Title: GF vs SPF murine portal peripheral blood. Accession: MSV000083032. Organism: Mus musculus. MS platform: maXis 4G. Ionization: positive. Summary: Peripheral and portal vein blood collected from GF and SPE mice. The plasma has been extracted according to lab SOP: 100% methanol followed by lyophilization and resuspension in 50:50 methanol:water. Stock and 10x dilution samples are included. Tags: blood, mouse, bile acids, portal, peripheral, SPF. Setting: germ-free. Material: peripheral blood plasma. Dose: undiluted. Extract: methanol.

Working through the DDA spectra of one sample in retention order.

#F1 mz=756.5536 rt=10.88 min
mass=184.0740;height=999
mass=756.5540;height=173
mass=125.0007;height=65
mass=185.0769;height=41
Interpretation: C42H79NO8P+; most likely C42H78NO8P as [M+H]+. No structure assigned. Likely class: Glycerophospholipids.
Peaks: m/z 756.5540 precursor | m/z 184.0740 C5H15NO4P+ | m/z 125.0007 C2H6O4P+

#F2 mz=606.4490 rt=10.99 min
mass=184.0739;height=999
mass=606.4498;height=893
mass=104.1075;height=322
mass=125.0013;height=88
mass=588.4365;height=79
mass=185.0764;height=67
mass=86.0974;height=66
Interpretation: LPC 24:1, C32H64NO7P, [M+H]+; lysophosphatidylcholine by its class-specific fragments.
Peaks: m/z 606.4498 precursor | m/z 184.0739 C5H15NO4P+ | m/z 125.0013 C2H6O4P+ | m/z 104.1075 C5H14NO+ | m/z 86.0974 C5H12N+

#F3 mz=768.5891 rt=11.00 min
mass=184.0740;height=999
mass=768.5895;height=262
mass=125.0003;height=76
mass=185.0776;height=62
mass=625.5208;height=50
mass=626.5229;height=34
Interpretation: Level 3: PC O-36:4 | C44H82NO7P | [M+H]+.
Peaks: m/z 768.5895 precursor | m/z 184.0740 C5H15NO4P+ | m/z 125.0003 C2H6O4P+

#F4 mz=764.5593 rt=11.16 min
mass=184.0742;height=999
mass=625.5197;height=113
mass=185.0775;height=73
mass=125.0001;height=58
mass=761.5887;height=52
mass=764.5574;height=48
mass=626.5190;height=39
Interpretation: [M+H]+ of PC O-36:6, C44H78NO7P (rule-based lipid annotation).
Peaks: m/z 764.5574 precursor | m/z 184.0742 C5H15NO4P+ | m/z 125.0001 C2H6O4P+

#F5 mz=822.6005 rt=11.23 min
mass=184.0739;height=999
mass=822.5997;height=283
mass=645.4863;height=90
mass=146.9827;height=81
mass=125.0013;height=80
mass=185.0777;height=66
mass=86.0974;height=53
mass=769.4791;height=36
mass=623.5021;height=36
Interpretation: C47H85NO8P+; most likely C47H84NO8P as [M+H]+. No structure assigned.
Peaks: m/z 645.4863 C36H70O7P+ loss of C11H15NO | m/z 184.0739 C5H15NO4P+ | m/z 125.0013 C2H6O4P+ | m/z 86.0974 C5H12N+

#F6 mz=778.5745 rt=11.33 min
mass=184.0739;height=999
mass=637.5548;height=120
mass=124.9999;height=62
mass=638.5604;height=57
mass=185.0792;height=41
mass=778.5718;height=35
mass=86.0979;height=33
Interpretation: Ion formula C45H81NO7P+; adduct and structure open.
Peaks: m/z 778.5718 precursor | m/z 184.0739 C5H15NO4P+ | m/z 124.9999 C2H6O4P+

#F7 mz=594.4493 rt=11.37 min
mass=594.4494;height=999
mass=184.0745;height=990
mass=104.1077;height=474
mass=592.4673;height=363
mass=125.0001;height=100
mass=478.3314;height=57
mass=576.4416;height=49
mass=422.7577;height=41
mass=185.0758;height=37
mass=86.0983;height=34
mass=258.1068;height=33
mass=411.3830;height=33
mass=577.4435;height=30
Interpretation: [M+H]+ of LPC 23:0, C31H64NO7P (rule-based lipid annotation).
Peaks: m/z 594.4494 precursor | m/z 576.4416 C31H63NO6P+ loss of H2O | m/z 478.3314 C24H49NO6P+ loss of C7H16O | m/z 184.0745 C5H15NO4P+ | m/z 125.0001 C2H6O4P+ | m/z 104.1077 C5H14NO+

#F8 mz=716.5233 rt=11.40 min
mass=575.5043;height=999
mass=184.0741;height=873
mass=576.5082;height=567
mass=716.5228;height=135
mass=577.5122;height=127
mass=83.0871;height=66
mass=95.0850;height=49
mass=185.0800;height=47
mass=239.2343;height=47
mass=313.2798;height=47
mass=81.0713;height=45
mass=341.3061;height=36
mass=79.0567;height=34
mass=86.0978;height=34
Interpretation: Ion formula C39H75NO8P+; adduct and structure open. Likely class: Glycerophospholipids.
Peaks: m/z 716.5228 precursor | m/z 575.5043 C37H67O4+ loss of C2H8NO4P | m/z 184.0741 C5H15NO4P+ | m/z 81.0713 C6H9+

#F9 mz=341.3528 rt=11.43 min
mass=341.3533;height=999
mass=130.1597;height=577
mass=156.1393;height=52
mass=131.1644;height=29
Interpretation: C21H45N2O+; most likely C21H44N2O as [M+H]+. No structure assigned. Likely class: Organic carbonic acids and derivatives.
Candidates for C21H44N2O [M+H]+, with the chance of each: 1,1-dibutyl-3-dodecylurea, CCCCCCCCCCCCNC(=O)N(CCCC)CCCC: 0.48 | not listed: 0.52
Peaks: m/z 156.1393 C9H18NO+ loss of C12H27N | m/z 130.1597 C8H20N+

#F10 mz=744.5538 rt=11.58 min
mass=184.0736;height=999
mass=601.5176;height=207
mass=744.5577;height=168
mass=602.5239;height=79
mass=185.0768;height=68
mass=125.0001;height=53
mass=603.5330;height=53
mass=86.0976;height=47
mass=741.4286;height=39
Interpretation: Ion formula C41H79NO8P+; adduct and structure open.
Peaks: m/z 744.5577 precursor | m/z 184.0736 C5H15NO4P+ | m/z 125.0001 C2H6O4P+ | m/z 86.0976 C5H12N+

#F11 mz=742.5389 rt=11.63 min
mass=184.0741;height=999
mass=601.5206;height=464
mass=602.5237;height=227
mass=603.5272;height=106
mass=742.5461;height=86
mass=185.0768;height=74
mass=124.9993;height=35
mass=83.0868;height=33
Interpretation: Ion formula C41H77NO8P+; adduct and structure open.
Peaks: m/z 742.5461 precursor | m/z 601.5206 C39H69O4+ loss of C2H8NO4P | m/z 184.0741 C5H15NO4P+

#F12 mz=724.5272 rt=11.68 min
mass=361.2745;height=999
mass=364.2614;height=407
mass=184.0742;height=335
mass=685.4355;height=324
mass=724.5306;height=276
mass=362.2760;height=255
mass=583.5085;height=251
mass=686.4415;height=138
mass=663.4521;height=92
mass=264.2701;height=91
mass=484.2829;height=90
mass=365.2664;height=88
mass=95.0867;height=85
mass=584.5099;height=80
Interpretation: Ion formula C41H75NO7P+; adduct and structure open.
Peaks: m/z 724.5306 precursor | m/z 484.2829 C25H43NO6P+ | m/z 364.2614 C22H36O4+• | m/z 361.2745 C23H37O3+ | m/z 264.2701 C18H34N+ | m/z 184.0742 C5H15NO4P+ | m/z 95.0867 C7H11+

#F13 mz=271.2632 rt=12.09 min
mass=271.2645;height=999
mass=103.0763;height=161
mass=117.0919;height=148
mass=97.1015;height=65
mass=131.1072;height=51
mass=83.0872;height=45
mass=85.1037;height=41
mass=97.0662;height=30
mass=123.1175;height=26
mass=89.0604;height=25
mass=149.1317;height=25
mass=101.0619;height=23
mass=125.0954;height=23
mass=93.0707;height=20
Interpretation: C17H35O2+; most likely C17H34O2 as [M+H]+. No structure assigned.
Peaks: m/z 271.2645 precursor | m/z 131.1072 C7H15O2+ loss of C10H20 | m/z 123.1175 C9H15+ loss of C8H20O2 | m/z 117.0919 C6H13O2+ loss of C11H22 | m/z 103.0763 C5H11O2+ loss of C12H24 | m/z 97.1015 C7H13+ loss of C10H22O2 | m/z 97.0662 C6H9O+ loss of C11H26O | m/z 93.0707 C7H9+ loss of C10H26O2

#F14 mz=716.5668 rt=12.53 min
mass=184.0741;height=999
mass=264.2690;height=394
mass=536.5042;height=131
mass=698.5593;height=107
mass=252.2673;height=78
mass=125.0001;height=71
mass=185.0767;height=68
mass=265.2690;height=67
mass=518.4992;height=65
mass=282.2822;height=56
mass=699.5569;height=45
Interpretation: Not annotated.

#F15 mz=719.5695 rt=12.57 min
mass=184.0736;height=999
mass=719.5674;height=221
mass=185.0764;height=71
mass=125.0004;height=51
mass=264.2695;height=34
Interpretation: C39H80N2O7P+; most likely C39H79N2O7P as [M+H]+. No structure assigned.
Peaks: m/z 719.5674 precursor | m/z 184.0736 C5H15NO4P+ | m/z 125.0004 C2H6O4P+

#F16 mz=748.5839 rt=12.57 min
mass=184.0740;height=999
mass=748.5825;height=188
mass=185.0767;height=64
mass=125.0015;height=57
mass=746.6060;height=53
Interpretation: PC 33:0, C41H82NO8P, [M+H]+; phosphatidylcholine by its class-specific fragments.
Peaks: m/z 748.5825 precursor | m/z 184.0740 C5H15NO4P+

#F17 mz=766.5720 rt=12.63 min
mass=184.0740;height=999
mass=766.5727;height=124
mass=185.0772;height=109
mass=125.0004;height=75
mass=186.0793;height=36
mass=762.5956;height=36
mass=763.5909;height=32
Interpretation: Lipid: PC O-36:5 (C44H80NO7P, [M+H]+).
Peaks: m/z 766.5727 precursor | m/z 184.0740 C5H15NO4P+ | m/z 125.0004 C2H6O4P+

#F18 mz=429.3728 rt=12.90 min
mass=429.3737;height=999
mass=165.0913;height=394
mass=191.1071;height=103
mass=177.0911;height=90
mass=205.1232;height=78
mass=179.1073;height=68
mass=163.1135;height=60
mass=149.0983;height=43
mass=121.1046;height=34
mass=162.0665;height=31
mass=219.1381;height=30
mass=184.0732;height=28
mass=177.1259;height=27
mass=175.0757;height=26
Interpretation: Ion formula C29H49O2+; adduct and structure open.
Candidates for C29H48O2 [M+H]+, with the chance of each: Cc1c(C)c2c(c(C)c1O)CCC(C)(C=CCC(C)CCCC(C)CCCC(C)C)O2: 0.26 | not listed: 0.74
Peaks: m/z 429.3737 precursor | m/z 205.1232 C13H17O2+ | m/z 191.1071 C12H15O2+ | m/z 179.1073 C11H15O2+ | m/z 177.0911 C11H13O2+ | m/z 175.0757 C11H11O2+ | m/z 165.0913 C10H13O2+ | m/z 163.1135 C11H15O+

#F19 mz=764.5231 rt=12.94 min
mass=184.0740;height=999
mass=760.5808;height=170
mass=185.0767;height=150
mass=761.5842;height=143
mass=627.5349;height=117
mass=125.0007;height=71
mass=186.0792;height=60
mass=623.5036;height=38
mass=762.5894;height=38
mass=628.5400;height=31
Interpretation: Ion formula C43H75NO8P+; adduct and structure open.
Peaks: m/z 184.0740 C5H15NO4P+ | m/z 125.0007 C2H6O4P+

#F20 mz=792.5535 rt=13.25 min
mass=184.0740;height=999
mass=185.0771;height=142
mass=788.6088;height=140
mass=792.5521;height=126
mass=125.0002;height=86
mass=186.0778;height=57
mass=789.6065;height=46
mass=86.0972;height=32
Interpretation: Ion formula C45H79NO8P+; adduct and structure open.
Peaks: m/z 792.5521 precursor | m/z 184.0740 C5H15NO4P+ | m/z 125.0002 C2H6O4P+
